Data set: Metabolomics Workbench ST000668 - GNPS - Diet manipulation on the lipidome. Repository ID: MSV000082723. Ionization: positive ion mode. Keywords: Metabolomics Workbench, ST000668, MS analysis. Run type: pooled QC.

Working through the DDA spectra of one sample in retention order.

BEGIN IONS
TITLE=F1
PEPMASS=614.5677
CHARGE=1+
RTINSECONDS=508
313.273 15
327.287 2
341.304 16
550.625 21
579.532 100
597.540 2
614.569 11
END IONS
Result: Best ion formula, uncertain: C37H76NO5+.
Assigned peaks: 313.273 C19H37O3+; 341.304 C21H41O3+; 579.532 C37H71O4+ (H2O + NH3 lost); 614.569 C37H76NO5+ precursor

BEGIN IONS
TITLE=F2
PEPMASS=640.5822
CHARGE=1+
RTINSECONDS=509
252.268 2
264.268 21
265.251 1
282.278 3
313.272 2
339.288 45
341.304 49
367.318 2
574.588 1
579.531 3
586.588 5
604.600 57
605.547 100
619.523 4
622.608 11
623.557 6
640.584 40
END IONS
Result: The ion is C39H78NO5+. Estimated probability 1.00.
Assigned peaks: 264.268 C18H34N+; 339.288 C21H39O3+; 341.304 C21H41O3+; 605.547 C39H73O4+ (H2O + NH3 lost); 623.557 C39H75O5+ (NH3 lost); 640.584 C39H78NO5+ precursor

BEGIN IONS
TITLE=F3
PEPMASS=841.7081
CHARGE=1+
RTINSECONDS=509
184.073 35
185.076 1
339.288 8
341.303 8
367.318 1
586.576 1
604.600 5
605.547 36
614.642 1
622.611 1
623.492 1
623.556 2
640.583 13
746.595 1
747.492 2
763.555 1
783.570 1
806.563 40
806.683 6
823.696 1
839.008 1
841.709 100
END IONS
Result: SM 44:2;O2, C49H97N2O6P, [M+H]+; sphingomyelin by its class-specific fragments.
Assigned peaks: 184.073 C5H15NO4P+; 339.288 C21H39O3+; 341.303 C21H41O3+; 604.600 C40H78NO2+; 841.709 C49H98N2O6P+ precursor

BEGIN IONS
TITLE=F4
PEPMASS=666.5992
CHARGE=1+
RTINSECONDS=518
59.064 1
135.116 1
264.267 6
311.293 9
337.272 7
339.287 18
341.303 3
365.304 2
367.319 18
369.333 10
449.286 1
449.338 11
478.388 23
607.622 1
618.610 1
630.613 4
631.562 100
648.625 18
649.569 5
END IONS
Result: C41H80NO5+; most likely C41H76O5 as [M+NH4]+. No structure assigned. Estimated probability 0.95.
Assigned peaks: 264.267 C18H34N+; 311.293 C20H39O2+; 337.272 C21H37O3+; 339.287 C21H39O3+; 367.319 C23H43O3+; 369.333 C23H45O3+; 631.562 C41H75O4+ (H2O + NH3 lost)

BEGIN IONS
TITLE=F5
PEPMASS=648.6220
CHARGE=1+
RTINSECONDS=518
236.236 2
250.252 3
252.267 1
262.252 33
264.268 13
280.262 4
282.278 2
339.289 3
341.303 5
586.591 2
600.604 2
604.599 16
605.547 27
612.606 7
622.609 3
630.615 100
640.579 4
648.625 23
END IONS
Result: The ion is C42H82NO3+. Estimated probability 1.00.
Assigned peaks: 262.252 C18H32N+; 264.268 C18H34N+; 280.262 C18H34NO+; 341.303 C21H41O3+; 604.599 C40H78NO2+ (C2H4O lost); 612.606 C42H78NO+ (2 H2O lost); 630.615 C42H80NO2+ (H2O lost); 648.625 C42H82NO3+ precursor

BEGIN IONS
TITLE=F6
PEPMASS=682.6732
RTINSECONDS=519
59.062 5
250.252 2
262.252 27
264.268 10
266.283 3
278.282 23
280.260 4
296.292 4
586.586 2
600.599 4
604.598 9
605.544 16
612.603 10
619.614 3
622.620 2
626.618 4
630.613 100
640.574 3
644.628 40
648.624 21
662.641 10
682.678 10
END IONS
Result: Unassigned.

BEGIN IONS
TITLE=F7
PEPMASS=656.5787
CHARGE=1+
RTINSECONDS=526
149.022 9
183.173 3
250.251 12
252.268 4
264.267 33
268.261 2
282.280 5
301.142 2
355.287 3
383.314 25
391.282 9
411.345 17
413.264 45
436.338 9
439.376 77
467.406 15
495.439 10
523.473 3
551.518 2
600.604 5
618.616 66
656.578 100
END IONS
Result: The ion is C39H78NO6+. Estimated probability 0.97.
Assigned peaks: 183.173 C12H23O+; 252.268 C17H34N+; 264.267 C18H34N+; 282.280 C18H36NO+; 383.314 C23H43O4+; 411.345 C25H47O4+; 439.376 C27H51O4+; 467.406 C29H55O4+; 495.439 C31H59O4+; 523.473 C33H63O4+; 656.578 C39H78NO6+ precursor

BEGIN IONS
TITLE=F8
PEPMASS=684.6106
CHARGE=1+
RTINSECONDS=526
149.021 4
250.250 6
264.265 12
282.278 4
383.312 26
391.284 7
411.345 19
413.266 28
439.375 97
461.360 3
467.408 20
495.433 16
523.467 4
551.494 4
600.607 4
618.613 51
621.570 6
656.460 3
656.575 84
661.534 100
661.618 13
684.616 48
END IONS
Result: Level 3: TG 38:0 | C41H78O6 | [M+NH4]+. Sum composition; the individual chains are not resolved.
Assigned peaks: 411.345 C25H47O4+; 439.375 C27H51O4+; 467.408 C29H55O4+; 684.616 C41H82NO6+ precursor

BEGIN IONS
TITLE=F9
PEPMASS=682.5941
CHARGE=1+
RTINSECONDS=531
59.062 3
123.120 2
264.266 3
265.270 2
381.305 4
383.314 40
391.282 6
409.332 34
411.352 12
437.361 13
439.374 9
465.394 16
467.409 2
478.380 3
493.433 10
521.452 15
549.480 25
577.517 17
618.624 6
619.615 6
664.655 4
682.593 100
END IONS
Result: Lipid: TG 38:1 (C41H76O6, [M+NH4]+).
Assigned peaks: 383.314 C23H43O4+; 409.332 C25H45O4+; 437.361 C27H49O4+; 465.394 C29H53O4+; 467.409 C29H55O4+; 577.517 C37H69O4+; 682.593 C41H80NO6+ precursor

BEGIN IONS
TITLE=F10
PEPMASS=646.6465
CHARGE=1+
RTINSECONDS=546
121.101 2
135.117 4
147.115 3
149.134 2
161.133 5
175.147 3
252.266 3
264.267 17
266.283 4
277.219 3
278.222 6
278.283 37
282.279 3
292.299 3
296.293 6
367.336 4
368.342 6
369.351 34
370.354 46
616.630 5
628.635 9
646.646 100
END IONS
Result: Fragments are those of a ceramide. Mass fits Cer 43:1;O2, C43H85NO3, as [M+H-H2O]+.
Assigned peaks: 135.117 C10H15+; 175.147 C13H19+; 264.267 C18H34N+; 266.283 C18H36N+; 278.283 C19H36N+; 282.279 C18H36NO+; 292.299 C20H38N+; 296.293 C19H38NO+; 628.635 C43H82NO+ (H2O lost); 646.646 C43H84NO2+ precursor

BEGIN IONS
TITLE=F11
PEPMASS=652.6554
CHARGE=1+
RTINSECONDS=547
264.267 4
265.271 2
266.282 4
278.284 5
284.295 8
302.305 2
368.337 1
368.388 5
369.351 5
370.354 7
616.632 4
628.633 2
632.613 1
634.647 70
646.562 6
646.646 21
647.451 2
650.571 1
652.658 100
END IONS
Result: C42H86NO3+; most likely C42H85NO3 as [M+H]+. No structure assigned. Estimated probability 0.99.
Assigned peaks: 264.267 C18H34N+; 266.282 C18H36N+; 278.284 C19H36N+; 284.295 C18H38NO+; 368.388 C24H50NO+; 634.647 C42H84NO2+ (H2O lost); 652.658 C42H86NO3+ precursor

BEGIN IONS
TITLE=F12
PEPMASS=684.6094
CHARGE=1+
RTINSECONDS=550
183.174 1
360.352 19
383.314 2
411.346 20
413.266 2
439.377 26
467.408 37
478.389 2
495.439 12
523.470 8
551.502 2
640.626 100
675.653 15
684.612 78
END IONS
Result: The ion is C41H82NO6+. Estimated probability 0.95.
Assigned peaks: 411.346 C25H47O4+; 439.377 C27H51O4+; 467.408 C29H55O4+; 495.439 C31H59O4+; 523.470 C33H63O4+; 640.626 C40H82NO4+ (CO2 lost); 684.612 C41H82NO6+ precursor

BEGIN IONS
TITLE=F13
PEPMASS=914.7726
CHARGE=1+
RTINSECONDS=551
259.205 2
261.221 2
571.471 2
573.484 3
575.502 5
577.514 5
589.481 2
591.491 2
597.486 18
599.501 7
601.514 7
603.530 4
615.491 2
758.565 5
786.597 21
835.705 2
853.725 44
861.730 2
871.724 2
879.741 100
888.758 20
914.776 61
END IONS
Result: C57H104NO7+; most likely C57H100O7 as [M+NH4]+. No structure assigned. Class: Glycerolipids. Estimated probability 0.93.
Assigned peaks: 575.502 C37H67O4+; 577.514 C37H69O4+; 597.486 C39H65O4+; 599.501 C39H67O4+; 601.514 C39H69O4+; 853.725 C55H97O6+ (C2H7NO lost); 879.741 C57H99O6+ (H2O + NH3 lost); 888.758 C55H102NO7+ (C2H2 lost); 914.776 C57H104NO7+ precursor

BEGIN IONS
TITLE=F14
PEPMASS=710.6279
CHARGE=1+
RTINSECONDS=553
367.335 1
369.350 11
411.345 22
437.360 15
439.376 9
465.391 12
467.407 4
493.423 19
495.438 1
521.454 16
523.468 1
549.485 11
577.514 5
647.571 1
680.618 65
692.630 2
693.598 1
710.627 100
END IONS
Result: The ion is C43H84NO6+. Estimated probability 0.98.
Assigned peaks: 369.350 C27H45+; 411.345 C25H47O4+; 437.360 C27H49O4+; 439.376 C27H51O4+; 465.391 C29H53O4+; 467.407 C29H55O4+; 493.423 C31H57O4+; 521.454 C33H61O4+; 549.485 C35H65O4+; 680.618 C42H82NO5+ (CH2O lost); 710.627 C43H84NO6+ precursor

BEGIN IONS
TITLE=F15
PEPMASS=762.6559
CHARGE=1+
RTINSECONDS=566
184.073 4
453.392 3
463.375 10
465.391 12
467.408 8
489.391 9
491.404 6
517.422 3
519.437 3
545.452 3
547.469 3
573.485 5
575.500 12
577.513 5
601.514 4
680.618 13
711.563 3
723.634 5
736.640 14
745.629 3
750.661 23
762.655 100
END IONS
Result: The ion is C47H88NO6+. Estimated probability 1.00.
Assigned peaks: 184.073 C9H12O4+•; 453.392 C28H53O4+; 463.375 C29H51O4+; 465.391 C29H53O4+; 467.408 C29H55O4+; 489.391 C31H53O4+; 517.422 C33H57O4+; 519.437 C33H59O4+; 547.469 C35H63O4+; 573.485 C37H65O4+; 575.500 C37H67O4+; 680.618 C42H82NO5+ (C5H6O lost); 736.640 C45H86NO6+ (C2H2 lost); 745.629 C47H85O6+ (NH3 lost); 762.655 C47H88NO6+ precursor

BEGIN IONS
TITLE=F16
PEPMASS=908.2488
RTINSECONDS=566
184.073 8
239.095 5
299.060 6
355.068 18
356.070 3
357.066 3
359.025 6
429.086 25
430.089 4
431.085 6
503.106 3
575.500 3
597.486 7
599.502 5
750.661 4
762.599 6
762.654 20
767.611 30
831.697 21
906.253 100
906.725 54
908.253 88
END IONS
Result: Unassigned.

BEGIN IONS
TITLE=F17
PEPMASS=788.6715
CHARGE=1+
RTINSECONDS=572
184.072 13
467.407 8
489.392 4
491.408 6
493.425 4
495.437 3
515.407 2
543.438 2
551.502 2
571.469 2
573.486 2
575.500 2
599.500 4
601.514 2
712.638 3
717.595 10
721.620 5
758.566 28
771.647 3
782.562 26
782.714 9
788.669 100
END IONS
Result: triacylglycerol; TG 46:4; C49H86O6; [M+NH4]+.
Assigned peaks: 467.407 C29H55O4+; 489.392 C31H53O4+; 491.408 C31H55O4+; 493.425 C31H57O4+; 495.437 C31H59O4+; 515.407 C33H55O4+; 543.438 C35H59O4+; 551.502 C35H67O4+; 571.469 C37H63O4+; 573.486 C37H65O4+; 575.500 C37H67O4+; 599.500 C39H67O4+; 601.514 C39H69O4+; 712.638 C47H84O4+•; 721.620 C44H83NO6+•; 771.647 C49H87O6+ (NH3 lost); 788.669 C49H90NO6+ precursor

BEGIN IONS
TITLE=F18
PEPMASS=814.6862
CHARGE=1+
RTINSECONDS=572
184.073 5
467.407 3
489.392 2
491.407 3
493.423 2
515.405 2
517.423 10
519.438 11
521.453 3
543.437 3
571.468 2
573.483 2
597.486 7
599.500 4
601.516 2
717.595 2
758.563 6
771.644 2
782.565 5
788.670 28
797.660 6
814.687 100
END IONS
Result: The ion is C51H92NO6+. Estimated probability 0.97.
Assigned peaks: 184.073 C9H12O4+•; 467.407 C29H55O4+; 489.392 C31H53O4+; 491.407 C31H55O4+; 493.423 C31H57O4+; 517.423 C33H57O4+; 519.438 C33H59O4+; 521.453 C33H61O4+; 543.437 C35H59O4+; 571.468 C37H63O4+; 573.483 C37H65O4+; 597.486 C39H65O4+; 599.500 C39H67O4+; 601.516 C39H69O4+; 771.644 C49H87O6+ (C2H5N lost); 788.670 C49H90NO6+ (C2H2 lost); 797.660 C51H89O6+ (NH3 lost); 814.687 C51H92NO6+ precursor

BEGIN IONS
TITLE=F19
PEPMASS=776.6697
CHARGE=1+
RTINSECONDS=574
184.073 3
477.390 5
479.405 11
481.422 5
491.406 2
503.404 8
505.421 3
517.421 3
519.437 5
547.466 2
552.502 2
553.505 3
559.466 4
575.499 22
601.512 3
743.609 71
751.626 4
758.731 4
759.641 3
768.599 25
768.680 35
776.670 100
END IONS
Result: Lipid: TG 45:3 (C48H86O6, [M+NH4]+).
Assigned peaks: 477.390 C30H53O4+; 481.422 C30H57O4+; 519.437 C33H59O4+; 575.499 C37H67O4+; 776.670 C48H90NO6+ precursor

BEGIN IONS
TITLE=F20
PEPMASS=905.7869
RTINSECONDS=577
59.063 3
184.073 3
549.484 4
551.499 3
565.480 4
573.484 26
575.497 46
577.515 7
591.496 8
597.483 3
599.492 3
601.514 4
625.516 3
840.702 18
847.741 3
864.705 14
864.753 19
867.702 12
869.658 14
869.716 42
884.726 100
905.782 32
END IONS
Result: No confident match or formula.

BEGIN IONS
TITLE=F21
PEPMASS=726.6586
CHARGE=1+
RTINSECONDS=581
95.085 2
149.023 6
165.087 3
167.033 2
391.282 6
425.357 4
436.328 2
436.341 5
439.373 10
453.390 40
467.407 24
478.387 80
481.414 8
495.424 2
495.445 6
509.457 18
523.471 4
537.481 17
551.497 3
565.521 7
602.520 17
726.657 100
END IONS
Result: [M+NH4]+ of TG 41:0, C44H84O6 (rule-based lipid annotation).
Assigned peaks: 149.023 C8H5O3+; 391.282 C24H39O4+; 467.407 C29H55O4+; 509.457 C32H61O4+; 523.471 C33H63O4+; 565.521 C36H69O4+; 726.657 C44H88NO6+ precursor

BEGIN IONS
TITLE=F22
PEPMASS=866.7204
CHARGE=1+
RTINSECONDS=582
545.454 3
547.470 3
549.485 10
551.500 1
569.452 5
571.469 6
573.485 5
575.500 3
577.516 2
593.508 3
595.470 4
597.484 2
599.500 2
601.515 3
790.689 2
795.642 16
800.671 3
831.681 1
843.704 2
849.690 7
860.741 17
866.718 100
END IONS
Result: Lipid: TG 52:7 (C55H92O6, [M+NH4]+).
Assigned peaks: 545.454 C35H61O4+; 547.470 C35H63O4+; 549.485 C35H65O4+; 551.500 C35H67O4+; 569.452 C37H61O4+; 571.469 C37H63O4+; 573.485 C37H65O4+; 575.500 C37H67O4+; 577.516 C37H69O4+; 595.470 C39H63O4+; 597.484 C39H65O4+; 599.500 C39H67O4+; 601.515 C39H69O4+; 790.689 C49H92NO6+ (C6H4 lost); 800.671 C50H90NO6+ (C5H6 lost); 831.681 C55H91O5+ (H2O + NH3 lost); 849.690 C55H93O6+ (NH3 lost); 866.718 C55H96NO6+ precursor

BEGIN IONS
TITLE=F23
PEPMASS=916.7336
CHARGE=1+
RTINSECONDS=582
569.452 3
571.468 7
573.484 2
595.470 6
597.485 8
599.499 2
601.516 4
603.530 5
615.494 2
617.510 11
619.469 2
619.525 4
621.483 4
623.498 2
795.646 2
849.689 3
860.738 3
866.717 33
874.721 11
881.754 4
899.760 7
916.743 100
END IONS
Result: The ion is C59H98NO6+. Estimated probability 0.94.
Assigned peaks: 569.452 C37H61O4+; 571.468 C37H63O4+; 573.484 C37H65O4+; 595.470 C39H63O4+; 597.485 C39H65O4+; 599.499 C39H67O4+; 601.516 C39H69O4+; 603.530 C39H71O4+; 615.494 C39H67O5+; 617.510 C39H69O5+; 619.469 C41H63O4+; 619.525 C39H71O5+; 621.483 C41H65O4+; 795.646 C51H87O6+; 866.717 C55H96NO6+ (C4H2 lost); 916.743 C59H98NO6+ precursor

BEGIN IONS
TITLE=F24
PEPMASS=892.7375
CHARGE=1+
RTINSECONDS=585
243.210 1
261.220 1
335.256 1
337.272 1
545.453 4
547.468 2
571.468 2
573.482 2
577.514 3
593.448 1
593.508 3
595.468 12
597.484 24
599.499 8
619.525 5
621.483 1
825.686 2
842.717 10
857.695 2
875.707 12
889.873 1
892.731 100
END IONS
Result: The ion is C57H98NO6+. Class: Glycerolipids. Estimated probability 1.00.
Assigned peaks: 261.220 C18H29O+; 337.272 C21H37O3+; 545.453 C35H61O4+; 547.468 C35H63O4+; 571.468 C37H63O4+; 595.468 C39H63O4+; 597.484 C39H65O4+; 599.499 C39H67O4+; 619.525 C39H71O5+; 842.717 C53H96NO6+ (C4H2 lost); 857.695 C57H93O5+ (H2O + NH3 lost); 875.707 C57H95O6+ (NH3 lost); 892.731 C57H98NO6+ precursor

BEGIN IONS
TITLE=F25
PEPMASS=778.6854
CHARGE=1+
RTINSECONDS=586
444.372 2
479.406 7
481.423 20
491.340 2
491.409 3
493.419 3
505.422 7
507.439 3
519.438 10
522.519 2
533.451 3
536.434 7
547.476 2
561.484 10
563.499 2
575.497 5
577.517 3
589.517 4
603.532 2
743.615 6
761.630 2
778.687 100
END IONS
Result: Lipid: TG 45:2 (C48H88O6, [M+NH4]+). Sum composition; the individual chains are not resolved.
Assigned peaks: 479.406 C30H55O4+; 481.423 C30H57O4+; 491.409 C31H55O4+; 505.422 C32H57O4+; 507.439 C32H59O4+; 519.438 C33H59O4+; 561.484 C36H65O4+; 563.499 C36H67O4+; 577.517 C37H69O4+; 589.517 C38H69O4+; 603.532 C39H71O4+; 778.687 C48H92NO6+ precursor
